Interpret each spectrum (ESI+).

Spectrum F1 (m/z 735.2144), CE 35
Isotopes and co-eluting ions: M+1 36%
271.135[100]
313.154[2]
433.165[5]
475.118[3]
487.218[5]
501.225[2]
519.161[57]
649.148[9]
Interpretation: Level 4: C25H43N4O17PS | [M+H]+. Retention 57.9 min.

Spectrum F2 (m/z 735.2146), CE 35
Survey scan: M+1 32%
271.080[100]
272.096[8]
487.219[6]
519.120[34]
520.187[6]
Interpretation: C26H45N2O18P2+ fits the precursor and fragments; [M+H]+ of C26H44N2O18P2. Structure not assigned. Retention 58.8 min.

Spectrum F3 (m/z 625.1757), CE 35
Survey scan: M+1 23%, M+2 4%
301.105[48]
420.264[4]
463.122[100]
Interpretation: Composition C28H33O16+; not identified further. Retention 29.9 min.
Peak formulas, by exact mass: 463.122: C22H23O11+

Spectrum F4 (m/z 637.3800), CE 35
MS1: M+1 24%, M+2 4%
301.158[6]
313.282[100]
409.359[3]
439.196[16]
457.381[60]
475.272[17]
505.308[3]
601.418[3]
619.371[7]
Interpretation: Level 4: C31H47F3N8O3 | [M+H]+. Retention 78.7 min.
Peak formulas, by exact mass: 313.282: C14H33N8+; 439.196: C21H26F3N4O3+; 475.272: C23H33F2N8O+; 619.371: C31H46F3N8O2+ (H2O lost)

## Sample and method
Listed for the study as a whole: Petroselinum crispum, blank sample
Mass spectrometer: LTQ-FT (Thermo Fisher Scientific)
This injection: treatment: cultivation shelf grown, 15N labeled; tissue: shoot; cultivar: Paramount
Study: LC-MS analysis of parsley
